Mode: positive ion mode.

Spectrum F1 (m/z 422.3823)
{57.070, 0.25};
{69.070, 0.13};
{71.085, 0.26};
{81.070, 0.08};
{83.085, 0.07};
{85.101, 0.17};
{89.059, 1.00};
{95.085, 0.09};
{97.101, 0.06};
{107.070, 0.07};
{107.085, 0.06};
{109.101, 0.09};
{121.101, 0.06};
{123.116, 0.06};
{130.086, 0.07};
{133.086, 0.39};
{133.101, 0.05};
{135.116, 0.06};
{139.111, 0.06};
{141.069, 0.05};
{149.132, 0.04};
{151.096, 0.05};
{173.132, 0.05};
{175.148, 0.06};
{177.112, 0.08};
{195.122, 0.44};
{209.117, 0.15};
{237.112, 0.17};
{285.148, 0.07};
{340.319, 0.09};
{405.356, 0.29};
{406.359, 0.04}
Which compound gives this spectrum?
Likely formula C23H48O5 ([M+NH4]+, ion C23H52NO5+). Class: Organooxygen compounds. RT 511 s.
Candidates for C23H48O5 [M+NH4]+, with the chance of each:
  2-[2-[2-(2-pentadecoxyethoxy)ethoxy]ethoxy]ethanol, CCCCCCCCCCCCCCCOCCOCCOCCOCCO: 53%
  none of these: 47%
Fragment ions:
  57.070 C4H9+
  69.070 C5H9+
  71.085 C5H11+
  81.070 C6H9+
  83.085 C6H11+
  85.101 C6H13+
  95.085 C7H11+
  97.101 C7H13+
  107.070 C4H11O3+
  107.085 C8H11+
  109.101 C8H13+
  121.101 C9H13+
  123.116 C9H15+
  133.101 C10H13+
  135.116 C10H15+
  139.111 C9H15O+
  149.132 C11H17+
  151.096 C6H15O4+
  173.132 C13H17+
  175.148 C13H19+
  195.122 C8H19O5+
  405.356 C23H49O5+ loss of NH3

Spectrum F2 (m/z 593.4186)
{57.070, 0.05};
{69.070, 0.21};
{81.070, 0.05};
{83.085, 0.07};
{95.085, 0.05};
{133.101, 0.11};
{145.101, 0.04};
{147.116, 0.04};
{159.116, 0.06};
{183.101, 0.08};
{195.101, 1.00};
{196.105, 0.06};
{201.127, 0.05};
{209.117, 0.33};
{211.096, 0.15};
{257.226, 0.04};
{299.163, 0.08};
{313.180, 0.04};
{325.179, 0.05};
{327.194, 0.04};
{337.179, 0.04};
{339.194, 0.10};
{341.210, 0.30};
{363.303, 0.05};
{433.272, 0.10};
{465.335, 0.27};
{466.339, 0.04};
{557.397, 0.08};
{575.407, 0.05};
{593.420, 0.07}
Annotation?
Best ion formula, uncertain: C38H57O5+. RT 539 s.
Fragment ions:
  57.070 C4H9+
  69.070 C5H9+
  81.070 C6H9+
  83.085 C6H11+
  95.085 C7H11+
  133.101 C10H13+
  145.101 C11H13+
  147.116 C11H15+
  159.116 C12H15+
  183.101 C10H15O3+
  195.101 C11H15O3+
  201.127 C14H17O+
  209.117 C12H17O3+
  211.096 C11H15O4+
  257.226 C19H29+
  299.163 C19H23O3+
  313.180 C20H25O3+
  325.179 C21H25O3+
  327.194 C21H27O3+
  337.179 C22H25O3+
  339.194 C22H27O3+
  341.210 C22H29O3+
  363.303 C27H39+
  433.272 C29H37O3+ loss of C9H20O2
  465.335 C31H45O3+ loss of C7H12O2
  557.397 C38H53O3+ loss of 2 H2O
  575.407 C38H55O4+ loss of H2O
  593.420 C38H57O5+ precursor

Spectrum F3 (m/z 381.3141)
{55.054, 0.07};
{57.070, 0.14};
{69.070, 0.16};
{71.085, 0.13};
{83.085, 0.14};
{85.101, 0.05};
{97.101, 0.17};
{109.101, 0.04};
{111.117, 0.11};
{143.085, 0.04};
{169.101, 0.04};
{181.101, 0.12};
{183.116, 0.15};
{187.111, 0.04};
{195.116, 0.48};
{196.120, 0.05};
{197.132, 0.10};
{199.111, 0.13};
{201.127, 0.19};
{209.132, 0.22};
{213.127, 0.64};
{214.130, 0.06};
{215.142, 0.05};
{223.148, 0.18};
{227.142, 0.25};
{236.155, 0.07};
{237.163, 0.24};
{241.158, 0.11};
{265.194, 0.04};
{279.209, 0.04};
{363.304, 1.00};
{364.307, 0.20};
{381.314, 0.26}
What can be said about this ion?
Ion formula C27H41O+; adduct and structure open. RT 515 s.
Fragment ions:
  55.054 C4H7+
  57.070 C4H9+
  69.070 C5H9+
  71.085 C5H11+
  83.085 C6H11+
  85.101 C6H13+
  97.101 C7H13+
  109.101 C8H13+
  111.117 C8H15+
  143.085 C11H11+
  169.101 C13H13+
  181.101 C14H13+
  183.116 C14H15+ loss of C13H26O
  187.111 C13H15O+ loss of C14H26
  195.116 C15H15+ loss of C12H26O
  197.132 C15H17+ loss of C12H24O
  199.111 C14H15O+ loss of C13H26
  201.127 C14H17O+ loss of C13H24
  209.132 C16H17+ loss of C11H24O
  213.127 C15H17O+ loss of C12H24
  215.142 C15H19O+ loss of C12H22
  223.148 C17H19+ loss of C10H22O
  227.142 C16H19O+ loss of C11H22
  237.163 C18H21+ loss of C9H20O
  241.158 C17H21O+ loss of C10H20
  265.194 C20H25+ loss of C7H16O
  279.209 C21H27+ loss of C6H14O
  363.304 C27H39+ loss of H2O
  381.314 C27H41O+ precursor

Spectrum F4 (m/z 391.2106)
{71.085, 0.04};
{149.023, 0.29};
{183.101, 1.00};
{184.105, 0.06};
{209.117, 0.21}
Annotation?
Best ion formula, uncertain: C22H31O6+. RT 497 s.
Fragment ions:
  71.085 C5H11+
  149.023 C8H5O3+
  183.101 C10H15O3+
  209.117 C12H17O3+ loss of C10H14O3

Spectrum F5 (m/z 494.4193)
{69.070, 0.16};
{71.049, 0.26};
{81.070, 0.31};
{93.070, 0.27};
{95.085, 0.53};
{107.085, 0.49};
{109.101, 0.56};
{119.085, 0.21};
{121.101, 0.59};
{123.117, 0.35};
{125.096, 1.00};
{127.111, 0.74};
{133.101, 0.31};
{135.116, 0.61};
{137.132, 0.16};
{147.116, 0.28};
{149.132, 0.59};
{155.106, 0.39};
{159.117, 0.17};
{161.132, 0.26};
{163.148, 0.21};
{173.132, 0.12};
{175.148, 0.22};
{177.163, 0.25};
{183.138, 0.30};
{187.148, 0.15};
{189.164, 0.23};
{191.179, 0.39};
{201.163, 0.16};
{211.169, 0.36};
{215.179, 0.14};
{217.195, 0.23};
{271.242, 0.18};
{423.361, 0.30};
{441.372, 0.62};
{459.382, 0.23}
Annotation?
Ion formula C30H56NO4+; adduct and structure open. Class: Prenol lipids. RT 480 s.
Fragment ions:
  69.070 C5H9+
  71.049 C4H7O+
  81.070 C6H9+
  93.070 C7H9+
  95.085 C7H11+
  107.085 C8H11+
  109.101 C8H13+
  119.085 C9H11+
  121.101 C9H13+
  123.117 C9H15+
  125.096 C8H13O+
  127.111 C8H15O+
  133.101 C10H13+
  135.116 C10H15+
  137.132 C10H17+
  147.116 C11H15+
  149.132 C11H17+
  155.106 C9H15O2+
  159.117 C12H15+
  161.132 C12H17+
  163.148 C12H19+
  173.132 C13H17+
  175.148 C13H19+
  177.163 C13H21+
  183.138 C11H19O2+
  187.148 C14H19+
  189.164 C14H21+
  191.179 C14H23+
  201.163 C15H21+
  211.169 C13H23O2+
  215.179 C16H23+
  217.195 C16H25+
  271.242 C20H31+
  423.361 C30H47O+ loss of H9NO3
  441.372 C30H49O2+ loss of 2 H2O + NH3
  459.382 C30H51O3+ loss of H2O + NH3

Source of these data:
Organism: Alternaria
Mass spectrometer: Q Exactive
Extract: ethyl acetate
Material: fungal culture extract
Method: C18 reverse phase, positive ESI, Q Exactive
Time: 3 weeks
Dataset: Chemical and Genetic Fungal Diversity
